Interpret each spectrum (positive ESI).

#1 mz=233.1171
{"peak_list": [[189.0912, 100, "C12H13O2+ (loss of C2H4O)"], [233.1173, 95, "precursor"], [215.1068, 89, "C14H15O2+ (loss of H2O)"], [137.0597, 58, "C8H9O2+ (loss of C6H8O)"], [191.1061, 30, "C12H15O2+ (loss of C2H2O)"], [177.0914, 18, "C11H13O2+ (loss of C3H4O)"], [81.0702, 15, "C6H9+"], [163.0757, 13, "C10H11O2+ (loss of C4H6O)"], [109.0649, 12, "C7H9O+"], [215.1428, 11], [145.1014, 7, "C11H13+ (loss of C3H4O3)"], [205.1234, 7, "C13H17O2+ (loss of CO)"], [127.0760, 7, "C7H11O2+"], [173.1326, 6]]}
Which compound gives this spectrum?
Composition C14H17O3+; not identified further. Elutes at 3.9 min.

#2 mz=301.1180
{"peak_list": [[255.1131, 100, "C15H15N2O2+ (loss of CH2O2)"], [156.1387, 18], [114.0917, 17, "C6H12NO+"], [86.0966, 15], [227.1180, 13, "C14H15N2O+ (loss of C2H2O3)"], [301.1172, 7, "precursor"], [256.1172, 5], [283.1065, 5], [227.0809, 5, "C13H11N2O2+ (loss of C3H6O2)"]]}
Best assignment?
C16H17N2O4+; most likely C16H16N2O4 as [M+H]+. No structure assigned. Elutes at 2.8 min.

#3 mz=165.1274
{"peak_list": [[165.1275, 100, "precursor"], [147.1169, 64, "C11H15+ (loss of H2O)"], [121.1013, 36, "C9H13+ (loss of C2H4O)"], [136.0757, 32], [105.0700, 30, "C8H9+ (loss of C3H8O)"], [142.9669, 30], [119.0856, 28, "C9H11+ (loss of C2H6O)"], [81.0701, 27, "C6H9+ (loss of C5H8O)"], [93.0700, 19, "C7H9+ (loss of C4H8O)"], [107.0856, 16, "C8H11+ (loss of C3H6O)"], [91.0543, 15, "C7H7+ (loss of C4H10O)"], [79.0544, 14, "C6H7+ (loss of C5H10O)"], [95.0856, 14, "C7H11+ (loss of C4H6O)"], [137.0797, 12]]}
Which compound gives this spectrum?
Composition C11H17O+; not identified further. Likely class: Organooxygen compounds. May be an in-source fragment. Elutes at 3.4 min.

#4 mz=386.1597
{"peak_list": [[269.0809, 100, "C16H13O4+"], [165.0184, 48, "C8H5O4+"], [118.0863, 38, "C5H12NO2+"], [183.0289, 32, "C8H7O5+"], [270.0847, 11], [101.0598, 10, "C5H9O2+"]]}
Identity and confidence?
Tentative composition C21H24NO6+. Elutes at 3.8 min.

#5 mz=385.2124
{"peak_list": [[220.1334, 100, "C13H18NO2+"], [237.1599, 62, "C13H21N2O2+"], [72.0811, 39, "C4H10N+"], [107.0491, 33, "C7H7O+"], [385.2129, 21, "precursor"], [149.0600, 11, "C9H9O2+"], [221.1376, 8], [180.1018, 6, "C10H14NO2+"], [238.1633, 5], [219.1493, 4, "C13H19N2O+"]]}
What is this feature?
Composition C22H29N2O4+; not identified further. Elutes at 3.2 min.

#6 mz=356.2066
{"peak_list": [[238.1803, 100, "C14H24NO2+"], [220.1699, 21, "C14H22NO+"], [226.1805, 13, "C13H24NO2+"], [308.1854, 11, "C17H26NO4+ (loss of CH4O2)"], [191.1427, 10, "C13H19O+"], [239.1844, 8], [82.0654, 5, "C5H8N+"], [93.0700, 5, "C7H9+"], [81.0701, 5, "C6H9+"], [208.1699, 5, "C13H22NO+"]]}
Which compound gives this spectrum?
Tentative composition C18H30NO6+. Elutes at 3.6 min.

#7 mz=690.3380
{"peak_list": [[213.1237, 100, "C10H17N2O3+"], [70.0656, 32, "C4H8N+"], [116.0708, 14, "C5H10NO2+"], [245.0963, 9], [214.1279, 4]]}
What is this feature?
Composition C30H52N5O11S+; not identified further. Elutes at 3.4 min.

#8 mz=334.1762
{"peak_list": [[334.1757, 100, "precursor"], [316.1658, 75, "C17H22N3O3+ (loss of H2O)"], [274.1553, 53, "C15H20N3O2+ (loss of C2H4O2)"], [317.1683, 7], [275.1579, 7]]}
Which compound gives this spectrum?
C17H24N3O4+; most likely C17H23N3O4 as [M+H]+. No structure assigned. Elutes at 3.0 min.

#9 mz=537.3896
{"peak_list": [[84.0810, 100, "C5H10N+"], [129.1022, 98, "C6H13N2O+"], [537.3914, 65, "precursor"], [130.0864, 62, "C6H12NO2+"], [147.1129, 45, "C6H15N2O2+"], [519.3815, 10, "C30H51N2O5+ (loss of H2O)"], [501.3703, 10, "C30H49N2O4+ (loss of 2 H2O)"], [159.1180, 6], [452.8286, 6], [81.1066, 5], [474.1154, 5], [234.1826, 5], [93.0702, 5, "C7H9+"], [95.8785, 4]]}
What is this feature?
C30H53N2O6+; most likely C30H52N2O6 as [M+H]+. No structure assigned. Likely class: Steroids and steroid derivatives. Elutes at 3.6 min.
Possible structures for C30H52N2O6 [M+H]+ (probability): Lys-bMCA, CC(CCC(=O)NC(CCCCN)C(=O)O)C1CCC2C3C(O)C(O)C4CC(O)CCC4(C)C3CCC12C (in silico), p=0.07 | Lys-CA, CC(CCC(=O)NC(CCCCN)C(=O)O)C1CCC2C3C(O)CC4CC(O)CCC4(C)C3CC(O)C12C, p=0.05 | something else, p=0.88

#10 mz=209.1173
{"peak_list": [[209.1174, 100, "precursor"], [191.1068, 85, "C12H15O2+ (loss of H2O)"], [111.0442, 61, "C6H7O2+ (loss of C6H10O)"], [84.9600, 47], [163.1119, 40, "C11H15O+ (loss of CH2O2)"], [149.0963, 27, "C10H13O+ (loss of C2H4O2)"], [81.0702, 23, "C6H9+"], [111.0807, 22, "C7H11O+ (loss of C5H6O2)"], [93.0700, 20, "C7H9+"], [99.0443, 20, "C5H7O2+"], [145.1013, 18, "C11H13+ (loss of CH2O2 + H2O)"], [83.0493, 18, "C5H7O+"], [181.1227, 17, "C11H17O2+ (loss of CO)"], [173.0964, 16, "C12H13O+ (loss of 2 H2O)"]]}
Annotation?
Composition C12H17O3+; not identified further. Elutes at 3.5 min.

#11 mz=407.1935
{"peak_list": [[407.1967, 100, "precursor"], [128.0708, 88, "C6H10NO2+"], [389.2441, 83], [149.0965, 76, "C10H13O+"], [245.1531, 40, "C16H21O2+"], [243.1375, 12, "C16H19O2+"], [180.2336, 9], [137.0955, 8, "C9H13O+"], [292.8247, 7]]}
Identity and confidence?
C22H28N2NaO4+; most likely C22H28N2O4 as [M+Na]+. No structure assigned. This ion alone may not settle the call. Elutes at 3.3 min.

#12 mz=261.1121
{"peak_list": [[165.0549, 100, "C9H9O3+ (loss of C6H8O)"], [99.0443, 30, "C5H7O2+"], [147.0440, 16, "C9H7O2+"], [261.1130, 12, "precursor"], [199.1121, 10, "C14H15O+ (loss of CH2O3)"], [163.0759, 8, "C10H11O2+ (loss of C5H6O2)"], [197.0965, 7, "C14H13O+ (loss of CH2O2 + H2O)"], [225.0914, 6, "C15H13O2+ (loss of 2 H2O)"], [243.1018, 6, "C15H15O3+ (loss of H2O)"]]}
Identity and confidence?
Composition C15H17O4+; not identified further. Elutes at 3.4 min.

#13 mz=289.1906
{"peak_list": [[247.1805, 100, "C15H23N2O+ (loss of C2H2O)"], [122.0965, 89, "C8H12N+"], [164.1070, 17, "C10H14NO+"], [126.0914, 8, "C7H12NO+"], [248.1844, 6], [90.9767, 6], [97.0649, 5, "C6H9O+"]]}
Best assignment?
Composition C17H25N2O2+; not identified further. Elutes at 4.1 min.

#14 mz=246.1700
{"peak_list": [[86.0966, 100, "C5H12N+"], [228.1595, 88, "C12H22NO3+ (loss of H2O)"], [210.1490, 57, "C12H20NO2+ (loss of 2 H2O)"], [62.0605, 26, "C2H8NO+"], [87.0999, 13], [229.1625, 6], [69.0702, 5, "C5H9+"], [138.1280, 5, "C9H16N+"], [81.0703, 4, "C6H9+"]]}
What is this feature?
Composition C12H24NO4+; not identified further. Elutes at 3.1 min.

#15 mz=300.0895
{"peak_list": [[171.0476, 100, "C8H11O2S+"], [130.0500, 78, "C5H8NO3+"], [84.0445, 25, "C4H6NO+"], [88.0394, 19, "C3H6NO2+"], [258.0797, 7, "C11H16NO4S+ (loss of C2H2O)"], [300.0898, 6, "precursor"], [188.0370, 5, "C7H10NO3S+"], [172.0508, 4]]}
Best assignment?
The ion is best explained as C13H18NO5S+. Elutes at 3.3 min.

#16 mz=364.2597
{"peak_list": [[116.1070, 100, "C6H14NO+"], [133.1335, 80, "C6H17N2O+"], [86.0966, 72, "C5H12N+"], [364.2598, 72, "precursor"], [204.1384, 56, "C13H18NO+"], [85.0285, 23, "C4H5O2+"], [98.0966, 20, "C6H12N+"], [287.8847, 4]]}
Which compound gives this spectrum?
C20H34N3O3+; most likely C20H33N3O3 as [M+H]+. No structure assigned. Elutes at 3.1 min.

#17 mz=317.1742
{"peak_list": [[317.1748, 100, "precursor"], [203.1064, 52, "C13H15O2+"], [95.0855, 50, "C7H11+"], [299.1639, 28, "C19H23O3+ (loss of H2O)"], [189.0910, 26, "C12H13O2+"], [271.1685, 25, "C18H23O2+ (loss of CH2O2)"], [257.1281, 19], [299.1983, 10], [271.2043, 10], [149.0965, 10, "C10H13O+"], [141.0914, 9, "C8H13O2+"], [81.0702, 8, "C6H9+"], [177.0909, 7, "C11H13O2+"], [225.1636, 7, "C17H21+ (loss of C2H4O4)"]]}
Which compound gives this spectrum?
Composition C19H25O4+; not identified further. Elutes at 4.1 min.

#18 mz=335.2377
{"peak_list": [[335.2377, 100, "precursor"], [317.2273, 32, "C24H29+ (loss of H2O)"], [209.1322, 20, "C16H17+"], [95.0858, 17, "C7H11+"], [81.0703, 10, "C6H9+"], [210.1130, 9], [145.1013, 8, "C11H13+"], [157.1016, 8, "C12H13+"], [93.0699, 8, "C7H9+"], [135.1171, 8, "C10H15+"], [173.1317, 7, "C13H17+"], [235.1484, 7, "C18H19+"], [227.1439, 7, "C16H19O+"], [211.1483, 6, "C16H19+"]]}
Identity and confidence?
Composition C24H31O+; not identified further. Elutes at 3.9 min.

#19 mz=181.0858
{"peak_list": [[135.0804, 100, "C9H11O+ (loss of CH2O2)"], [181.0861, 28, "precursor"], [136.0838, 6]]}
What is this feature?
C10H13O3+; most likely C10H12O3 as [M+H]+. No structure assigned. Elutes at 3.8 min.

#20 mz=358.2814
{"peak_list": [[358.2812, 100, "precursor"], [86.0966, 67, "C5H12N+"], [144.1130, 39, "C6H14N3O+"], [102.0915, 26, "C5H12NO+"], [129.1023, 9, "C6H13N2O+"], [104.0528, 9], [84.0809, 9, "C5H10N+"], [170.1536, 8, "C10H20NO+"], [188.8325, 5], [293.7164, 5], [324.1903, 5], [144.0655, 5, "C6H10NO3+"], [83.9988, 4]]}
Identity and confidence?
C17H36N5O3+; most likely C17H35N5O3 as [M+H]+. No structure assigned. Likely class: Carboxylic acids and derivatives. Elutes at 2.8 min.
Possible structures for C17H35N5O3 [M+H]+ (probability): CC(C)CC(=O)NC(CC(C)C)C(=O)NC(CO)CCCNC(=N)N (in silico), p=0.13 | CCC(C)C(NC(=O)CC(C)C)C(=O)NC(CO)CCCNC(=N)N (in silico), p=0.03 | something else, p=0.84

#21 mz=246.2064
{"peak_list": [[228.1961, 100, "C13H26NO2+ (loss of H2O)"], [210.1859, 93, "C13H24NO+ (loss of 2 H2O)"], [246.2069, 41, "precursor"], [95.0855, 22, "C7H11+"], [69.0702, 9, "C5H9+"], [175.1487, 8, "C13H19+ (loss of H9NO3)"], [124.0868, 8], [211.1888, 8], [143.9357, 6], [202.9356, 5]]}
Best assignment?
C13H28NO3+; most likely C13H27NO3 as [M+H]+. No structure assigned. Elutes at 3.2 min.

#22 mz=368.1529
{"peak_list": [[247.1331, 100, "C15H19O3+"], [229.1227, 22, "C15H17O2+"], [99.0442, 16, "C5H7O2+"], [187.1120, 9, "C13H15O+"], [248.1364, 8], [368.1528, 8, "precursor"], [201.1278, 6, "C14H17O+"]]}
Best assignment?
Composition C18H26NO5S+; not identified further. Elutes at 3.4 min.

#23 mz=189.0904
{"peak_list": [[189.0914, 100, "precursor"], [161.0963, 24, "C11H13O+ (loss of CO)"], [143.0854, 11, "C11H11+ (loss of CH2O2)"], [105.0700, 9, "C8H9+ (loss of C4H4O2)"], [133.1012, 9, "C10H13+ (loss of C2O2)"], [171.1172, 9], [147.0807, 7, "C10H11O+ (loss of C2H2O)"], [119.0848, 7, "C9H11+ (loss of C3H2O2)"], [91.0540, 7, "C7H7+ (loss of C5H6O2)"], [141.8922, 7], [87.0262, 6], [65.9565, 6], [55.9504, 5]]}
What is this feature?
Composition C12H13O2+; not identified further. Elutes at 3.9 min.

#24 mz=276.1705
{"peak_list": [[232.1813, 100, "C14H22N3+ (loss of CO2)"], [95.0605, 52, "C5H7N2+"], [150.1277, 20, "C10H16N+"], [138.1279, 15, "C9H16N+"], [162.1028, 8, "C9H12N3+"]]}
Identity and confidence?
Composition C15H22N3O2+; not identified further. Elutes at 3.4 min.
Possible structures for C15H21N3O2 [M+H]+ (probability): CCCCCc1cccn1C(Cc1cnc[nH]1)C(=O)O (in silico), p=0.12 | something else, p=0.88

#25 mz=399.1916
{"peak_list": [[131.1179, 100, "C6H15N2O+"], [114.0915, 41, "C6H12NO+"], [269.0815, 16, "C16H13O4+"], [353.0713, 12], [173.1317, 10, "C13H17+"], [95.0854, 8, "C7H11+"], [149.0607, 8, "C9H9O2+"], [109.1012, 8, "C8H13+"], [222.1700, 7], [149.9057, 6], [80.0486, 6, "C5H6N+"], [51.0085, 5, "H3O3+"]]}
Best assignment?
C22H27N2O5+; most likely C22H26N2O5 as [M+H]+. No structure assigned. Elutes at 3.6 min.
Possible structures for C22H26N2O5 [M+H]+ (probability): Cc1ccc(C=C2Oc3c(CN4CCN(CCO)CC4)c(O)cc(C)c3C2=O)o1, p=0.15 | Cc1coc2c1c(C)cc1oc(=O)c(CC(=O)NCCN3CCOCC3)c(C)c12, p=0.04 | something else, p=0.81

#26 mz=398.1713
{"peak_list": [[227.1183, 100, "C14H15N2O+"], [255.1132, 79, "C15H15N2O2+"], [283.1081, 24, "C16H15N2O3+"], [256.1156, 6], [70.0655, 6, "C4H8N+"], [228.1217, 5], [398.1692, 5, "precursor"]]}
Best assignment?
C21H24N3O5+; most likely C21H23N3O5 as [M+H]+. No structure assigned. Likely class: Carboxylic acids and derivatives. Elutes at 3.4 min.

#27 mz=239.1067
{"peak_list": [[239.1068, 100, "precursor"], [211.0756, 59, "C14H11O2+ (loss of C2H4)"], [224.0834, 24, "C15H12O2+•"], [221.0966, 18, "C16H13O+ (loss of H2O)"], [211.1115, 12, "C15H15O+ (loss of CO)"], [193.1012, 11, "C15H13+ (loss of CH2O2)"], [193.0856, 5], [131.0489, 4, "C9H7O+"], [72.0812, 4], [107.0492, 4, "C7H7O+"], [206.0718, 4], [145.0649, 3, "C10H9O+ (loss of C6H6O)"], [128.0047, 3]]}
What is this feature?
Composition C16H15O2+; not identified further. Elutes at 2.9 min.
Possible structures for C16H14O2 [M+H]+ (probability): 4,5,9,10-tetrahydropyrene-2,7-diol, Oc1cc2c3c(c1)CCc1cc(O)cc(c1-3)CC2, p=0.10 | something else, p=0.90

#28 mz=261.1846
{"peak_list": [[215.1797, 100, "C16H23+ (loss of CH2O2)"], [159.1170, 49, "C12H15+"], [261.1849, 47, "precursor"], [133.1011, 20, "C10H13+"], [243.1747, 10, "C17H23O+ (loss of H2O)"], [147.1168, 9, "C11H15+"], [179.1064, 8, "C11H15O2+ (loss of C6H10)"], [187.1485, 8, "C14H19+ (loss of C3H6O2)"], [145.1012, 8, "C11H13+"], [216.1834, 7], [81.0703, 7, "C6H9+"], [173.1334, 7, "C13H17+ (loss of C4H8O2)"], [83.0860, 7, "C6H11+"], [121.1009, 7, "C9H13+"]]}
What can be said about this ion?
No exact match. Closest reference: (5xi,9xi,13alpha)-Pimara-7,15-dien-18-oic acid, C=CC1(C)CCC2C(=CCC3C(C)(C(=O)O)CCCC23C)C1 ([M+H]+ 303.2319), shifted by -42.0470 (-C3H6). (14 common, 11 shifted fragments) Formula C17H24O2, [M+H]+. The scaffold is a hypothesis. Elutes at 3.8 min.

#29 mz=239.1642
{"peak_list": [[193.1588, 100, "C13H21O+ (loss of CH2O2)"], [239.1635, 98, "precursor"], [221.1535, 79, "C14H21O2+ (loss of H2O)"], [97.0650, 48, "C6H9O+"], [113.0597, 37, "C6H9O2+"], [125.0600, 32, "C7H9O2+"], [161.1327, 26, "C12H17+ (loss of C2H6O3)"], [175.1480, 23, "C13H19+ (loss of CH2O2 + H2O)"], [119.0857, 22, "C9H11+"], [95.0856, 21, "C7H11+"], [127.1119, 21, "C8H15O+"], [67.0547, 16, "C5H7+"], [109.1013, 15, "C8H13+"], [203.1432, 15, "C14H19O+ (loss of 2 H2O)"]]}
Which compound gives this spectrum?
Composition C14H23O3+; not identified further. Elutes at 3.7 min.
Possible structures for C14H22O3 [M+H]+ (probability): 3,4-Dimethyl-5-pentyl-2-furanpropanoic acid, CCCCCc1oc(CCC(=O)O)c(C)c1C, p=0.07 | something else, p=0.93

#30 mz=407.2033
{"peak_list": [[123.0805, 100, "C8H11O+"], [219.0875, 83, "C10H19OS2+"], [84.0810, 66, "C5H10N+"], [171.0840, 54, "C9H15OS+"], [254.1576, 36, "C14H24NOS+"], [129.1024, 23, "C6H13N2O+"], [353.2482, 23], [359.2009, 21, "C17H31N2O4S+ (loss of CH4S)"], [189.1241, 20, "C8H17N2O3+"], [95.0855, 18, "C7H11+"], [371.2596, 16], [302.1608, 11, "C15H28NOS2+"], [407.2040, 10, "precursor"], [213.1642, 9, "C16H21+"]]}
What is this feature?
C18H35N2O4S2+; most likely C18H34N2O4S2 as [M+H]+. No structure assigned. Likely class: Carboxylic acids and derivatives. Elutes at 4.2 min.
Possible structures for C18H34N2O4S2 [M+H]+ (probability): CSCCC(CCCCC(=O)NCCCCC(NC(C)=O)C(=O)O)SC (in silico), p=0.12 | something else, p=0.88

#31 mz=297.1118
{"peak_list": [[133.0648, 100, "C9H9O+"], [297.1123, 22, "precursor"], [165.0547, 9, "C9H9O3+"], [232.9286, 8], [279.1019, 7, "C18H15O3+ (loss of H2O)"], [149.0600, 7, "C9H9O2+"], [250.9393, 5], [134.0680, 4], [107.0489, 4, "C7H7O+"]]}
What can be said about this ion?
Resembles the [M+H-H2O]+ spectrum of Enterolactone (O=C1OCC(Cc2cccc(O)c2)C1Cc1cccc(O)c1, m/z 281.1172); the precursor differs by +O. 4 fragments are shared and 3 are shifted. That gives C18H17O4+. Reads as an extra oxygen (hydroxylated or oxidized form). Treat the relationship as a lead only. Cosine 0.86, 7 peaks. Elutes at 3.6 min.

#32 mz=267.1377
{"peak_list": [[173.0962, 100, "C12H13O+ (loss of C6H6O)"], [207.1019, 86], [147.0804, 75, "C10H11O+"], [121.0647, 38, "C8H9O+"], [133.0649, 33, "C9H9O+"], [107.0492, 28, "C7H7O+"], [267.1390, 17, "precursor"], [145.0647, 14, "C10H9O+"], [135.0805, 12, "C9H11O+"], [161.0963, 11, "C11H13O+"], [249.1122, 11], [239.1064, 9, "C16H15O2+ (loss of C2H4)"], [208.1064, 5], [105.0699, 4, "C8H9+"]]}
Annotation?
Composition C18H19O2+; not identified further. Elutes at 3.2 min.
Possible structures for C18H18O2 [M+H]+ (probability): C=CCc1ccc2c(c1)C(C)C(c1ccc(O)cc1)O2, p=0.23 | Dienestrol, CC=C(C(=CC)c1ccc(O)cc1)c1ccc(O)cc1, p=0.03 | something else, p=0.74

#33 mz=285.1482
{"peak_list": [[133.0649, 100, "C9H9O+"], [147.0805, 83, "C10H11O+"], [173.0961, 78, "C12H13O+"], [239.1068, 58, "C16H15O2+ (loss of C2H6O)"], [191.1060, 33, "C12H15O2+ (loss of C6H6O)"], [121.0648, 27, "C8H9O+"], [267.1375, 18, "C18H19O2+ (loss of H2O)"], [145.0645, 16, "C10H9O+"], [107.0495, 9, "C7H7O+"], [183.0293, 6], [93.0697, 5, "C7H9+"], [135.0807, 5, "C9H11O+"], [240.1090, 5], [134.0681, 4]]}
What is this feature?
Composition C18H21O3+; not identified further. Elutes at 3.2 min.

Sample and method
Sample origin: Rattus norvegicus
Acquired on: Q Exactive
Preparation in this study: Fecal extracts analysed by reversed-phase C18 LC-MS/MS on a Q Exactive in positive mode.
Setting: normal light-dark cycle
Treatment: prebiotic diet
Material: feces
Dataset: ONR Primary - Rat - fecal
